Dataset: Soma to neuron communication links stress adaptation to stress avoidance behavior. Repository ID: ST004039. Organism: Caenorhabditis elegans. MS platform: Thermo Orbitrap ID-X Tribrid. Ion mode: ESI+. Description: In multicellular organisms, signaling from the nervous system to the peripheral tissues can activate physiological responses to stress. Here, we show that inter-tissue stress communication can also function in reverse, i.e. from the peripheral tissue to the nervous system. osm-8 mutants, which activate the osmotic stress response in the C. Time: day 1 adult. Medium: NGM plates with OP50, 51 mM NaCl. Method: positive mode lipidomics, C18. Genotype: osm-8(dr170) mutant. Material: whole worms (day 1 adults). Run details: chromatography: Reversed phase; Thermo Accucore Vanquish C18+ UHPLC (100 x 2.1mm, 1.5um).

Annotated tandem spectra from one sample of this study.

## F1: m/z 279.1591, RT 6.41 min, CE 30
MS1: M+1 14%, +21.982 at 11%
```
[57.0699, 24]
[101.9787, 25]
[149.0231, 1000] (C8H5O3+)
```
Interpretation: Ion formula C16H23O4+; adduct and structure open. Likely class: Benzene and substituted derivatives.
Possible structures for C16H22O4 [M+H]+ (probability): Dibutyl phthalate, CCCCOC(=O)c1ccccc1C(=O)OCCCC: 0.26 | Diisobutyl phthalate, CC(C)COC(=O)c1ccccc1C(=O)OCC(C)C: 0.10 | Octyl hydrogen phthalate, CCCCCCCCOC(=O)c1ccccc1C(=O)O: 0.08 | something else: 0.56

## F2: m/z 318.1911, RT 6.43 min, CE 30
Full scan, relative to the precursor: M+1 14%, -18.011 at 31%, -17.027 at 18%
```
[59.0491, 111] (C3H7O+)
[69.0697, 133] (C5H9+)
[74.0963, 151]
[88.1117, 134]
[95.0853, 181] (C7H11+)
[97.0646, 873] (C6H9O+)
[99.0438, 1000] (C5H7O2+)
[101.0594, 507] (C5H9O2+)
[109.0646, 158] (C7H9O+)
[109.1008, 148] (C8H13+)
[111.0439, 103] (C6H7O2+)
[111.0804, 161] (C7H11O+)
[113.0595, 476] (C6H9O2+)
[115.0751, 529] (C6H11O2+)
[121.1007, 113] (C9H13+)
[123.0804, 323] (C8H11O+)
[125.0600, 98] (C7H9O2+)
[137.0959, 218] (C9H13O+)
[141.0915, 92] (C8H13O2+)
[157.0857, 386] (C8H13O3+)
[165.0908, 101] (C10H13O2+)
[169.0859, 130] (C9H13O3+)
```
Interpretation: Ion formula C15H28NO6+; adduct and structure open.

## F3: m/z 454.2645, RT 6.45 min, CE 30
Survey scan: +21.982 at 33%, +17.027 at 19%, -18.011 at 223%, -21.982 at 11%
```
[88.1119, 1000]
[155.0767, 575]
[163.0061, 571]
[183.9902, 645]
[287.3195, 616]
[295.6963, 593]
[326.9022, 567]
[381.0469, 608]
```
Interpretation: No annotation.

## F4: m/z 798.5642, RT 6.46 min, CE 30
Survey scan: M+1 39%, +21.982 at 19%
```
[86.0964, 57] (C5H12N+)
[146.9817, 103]
[184.0731, 1000] (C5H15NO4P+)
[185.0780, 29]
[615.4373, 126] (C34H64O7P+)
[616.4424, 29]
[739.4379, 35]
[798.5579, 55] (precursor)
```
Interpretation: [M+H]+ of PC 36:4;O, C44H80NO9P.

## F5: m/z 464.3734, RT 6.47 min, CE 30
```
[74.0964, 1000]
[97.0649, 708] (C6H9O+)
[113.0593, 565] (C6H9O2+)
[123.0802, 548] (C8H11O+)
```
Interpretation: Ion formula C28H50NO4+; adduct and structure open.
